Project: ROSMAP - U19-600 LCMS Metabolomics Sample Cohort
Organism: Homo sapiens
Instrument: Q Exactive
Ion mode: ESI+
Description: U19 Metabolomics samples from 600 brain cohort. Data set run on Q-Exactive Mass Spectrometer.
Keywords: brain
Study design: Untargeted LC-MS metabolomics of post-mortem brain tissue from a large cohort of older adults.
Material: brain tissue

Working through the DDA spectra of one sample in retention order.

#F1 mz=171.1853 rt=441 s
- top [> 50 %]: 100.1124 [C6H14N+]
- high [20–50 %]: 109.1015
- mid [5–20 %]: 67.0549 [C5H7+], 72.0814 [C4H10N+], 86.0969 [C5H12N+], 101.1158, 128.1435 [C8H18N+], 155.1065, 171.1853 [C10H23N2+ precursor]
- low [≤ 5 %]: 72.0451
Identity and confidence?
Ion C10H23N2+, likely [M+H]+ of C10H22N2; structure open. (p = 0.91)

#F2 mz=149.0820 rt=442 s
- top [> 50 %]: 67.0297 [C3H3N2+]
- mid [5–20 %]: 66.0345 [C4H4N+], 68.0501 [C4H6N+], 107.0605 [C6H7N2+], 108.0065, 108.0685 [C6H8N2+•], 108.9045, 110.0715 [C5H8N3+], 122.0714 [C6H8N3+], 149.0822 [C7H9N4+ precursor]
What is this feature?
Composition C7H9N4+; not identified further. (p = 1.00)

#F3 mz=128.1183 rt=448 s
- top [> 50 %]: 70.0658 [C4H8N+], 111.0919 [C6H11N2+]
- high [20–50 %]: 59.0611 [C2H7N2+], 85.0765 [C4H9N2+]
- mid [5–20 %]: 72.0813 [C4H10N+], 83.0610 [C4H7N2+], 86.0606, 128.1183 [C6H14N3+ precursor]
- low [≤ 5 %]: 102.1221, 118.9678
Annotation?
Composition C6H14N3+; not identified further. (p = 1.00).
Structure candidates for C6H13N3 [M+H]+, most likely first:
2-(2-methyl-4,5-dihydroimidazol-1-yl)ethanamine, CC1=NCCN1CCN: 10%
none of these: 90%

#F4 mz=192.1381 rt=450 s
- top [> 50 %]: 119.0494 [C8H7O+], 192.1383 [C12H18NO+ precursor]
- mid [5–20 %]: 81.8768, 135.0443, 150.1031, 152.0826
What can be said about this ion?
Composition C12H18NO+; not identified further. (p = 1.00)

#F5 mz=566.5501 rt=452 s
- top [> 50 %]: 264.2683 [C18H34N+]
- high [20–50 %]: 265.2715
- mid [5–20 %]: 82.0657 [C5H8N+], 252.2682 [C17H34N+], 282.2788 [C18H36NO+]
- low [≤ 5 %]: 120.1254, 211.2153, 244.9490, 253.2718, 411.9835
What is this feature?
[M+H]+ of Cer 18:1;O2/18:0, C36H71NO3 (rule-based lipid annotation).

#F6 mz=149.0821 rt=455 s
- top [> 50 %]: 67.0298 [C3H3N2+]
- high [20–50 %]: 107.0606 [C6H7N2+], 108.0684 [C6H8N2+•]
- mid [5–20 %]: 66.0345 [C4H4N+], 108.0559 [C5H6N3+], 109.0762 [C6H9N2+], 111.0795, 122.0714 [C6H8N3+], 149.0821 [C7H9N4+ precursor]
- low [≤ 5 %]: 125.0710
What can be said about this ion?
Composition C7H9N4+; not identified further. (p = 1.00)

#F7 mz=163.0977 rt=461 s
- top [> 50 %]: 122.0714 [C6H8N3+], 136.0868 [C7H10N3+], 163.0976 [C8H11N4+ precursor]
- high [20–50 %]: 54.0346 [C3H4N+], 81.0452 [C4H5N2+], 82.0531, 123.0793 [C6H9N3+•]
- mid [5–20 %]: 97.0764 [C5H9N2+], 123.0747, 124.0871 [C6H10N3+]
Which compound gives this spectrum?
Composition C8H11N4+; not identified further. (p = 1.00)

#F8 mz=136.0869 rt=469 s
- top [> 50 %]: 136.0869 [C7H10N3+ precursor]
- high [20–50 %]: 95.0608 [C5H7N2+], 96.0686, 109.0764 [C6H9N2+]
- mid [5–20 %]: 55.0424, 68.0502 [C4H6N+], 93.0451 [C5H5N2+], 96.0560 [C4H6N3+], 111.0556, 134.0714
What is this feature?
Composition C7H10N3+; not identified further. (p = 1.00)

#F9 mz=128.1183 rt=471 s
- top [> 50 %]: 111.0919 [C6H11N2+]
- high [20–50 %]: 70.0658 [C4H8N+]
- mid [5–20 %]: 59.0611 [C2H7N2+], 60.0452, 85.0764 [C4H9N2+], 112.0953, 128.1183 [C6H14N3+ precursor]
- low [≤ 5 %]: 83.0608 [C4H7N2+], 84.0814 [C5H10N+], 86.0605
Annotation?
Composition C6H14N3+; not identified further. (p = 1.00).
Structure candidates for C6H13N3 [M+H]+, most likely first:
2-(2-methyl-4,5-dihydroimidazol-1-yl)ethanamine, CC1=NCCN1CCN: 10%
none of these: 90%

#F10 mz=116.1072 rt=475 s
- top [> 50 %]: 74.0970 [C4H12N+], 98.0968 [C6H12N+], 100.1124, 116.1072 [C6H14NO+ precursor]
- high [20–50 %]: 72.0814 [C4H10N+]
- mid [5–20 %]: 55.0550 [C4H7+], 58.0659 [C3H8N+], 70.0658 [C4H8N+], 81.0704 [C6H9+], 99.1001
What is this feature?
Composition C6H14NO+; not identified further. (p = 1.00)

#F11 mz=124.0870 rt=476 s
- top [> 50 %]: 124.0870 [C6H10N3+ precursor]
- mid [5–20 %]: 81.0452 [C4H5N2+], 82.0531, 83.0609 [C4H7N2+], 84.0449
- low [≤ 5 %]: 54.0346 [C3H4N+], 56.0502 [C3H6N+], 68.0501 [C4H6N+], 83.0569, 107.0607 [C6H7N2+]
Which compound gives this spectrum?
Composition C6H10N3+; not identified further. (p = 1.00)

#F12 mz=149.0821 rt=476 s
- top [> 50 %]: 67.0298 [C3H3N2+]
- mid [5–20 %]: 107.0608 [C6H7N2+], 108.0685, 109.0762 [C6H9N2+], 149.0821 [C7H9N4+ precursor]
- low [≤ 5 %]: 66.0346, 68.0331, 108.0558, 110.0842, 122.0714
What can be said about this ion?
Composition C7H9N4+; not identified further. (p = 1.00)

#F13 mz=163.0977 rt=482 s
- top [> 50 %]: 54.0346 [C3H4N+], 122.0714 [C6H8N3+], 163.0978 [C8H11N4+ precursor]
- high [20–50 %]: 81.0453 [C4H5N2+], 82.0531, 123.0792 [C6H9N3+•], 136.0869 [C7H10N3+]
- mid [5–20 %]: 80.0375 [C4H4N2+•], 83.0609 [C4H7N2+], 124.0870 [C6H10N3+]
Annotation?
Composition C8H11N4+; not identified further. (p = 1.00)

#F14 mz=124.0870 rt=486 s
- top [> 50 %]: 124.0870 [C6H10N3+ precursor]
- mid [5–20 %]: 81.0453 [C4H5N2+], 82.0531, 83.0609 [C4H7N2+], 84.0449
- low [≤ 5 %]: 54.0346 [C3H4N+], 56.0502 [C3H6N+], 68.0502 [C4H6N+], 83.0568, 107.0607 [C6H7N2+]
What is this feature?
Composition C6H10N3+; not identified further. (p = 1.00)

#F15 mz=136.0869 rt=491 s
- top [> 50 %]: 136.0871 [C7H10N3+ precursor]
- high [20–50 %]: 91.0547, 95.0609 [C5H7N2+], 96.0685, 109.0764 [C6H9N2+], 111.0556
- mid [5–20 %]: 67.0057, 68.0502 [C4H6N+], 97.0766 [C5H9N2+], 108.0813
What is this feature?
Composition C7H10N3+; not identified further. (p = 1.00)

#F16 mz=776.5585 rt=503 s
- top [> 50 %]: 385.2733
- high [20–50 %]: 67.0549 [C5H7+], 79.0549 [C6H7+], 81.0705 [C6H9+], 91.0547 [C7H7+], 93.0703 [C7H9+], 95.0860 [C7H11+], 105.0702 [C8H9+], 294.3148, 392.2908
Which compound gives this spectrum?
Composition C45H79NO7P+; not identified further. (p = 0.99)
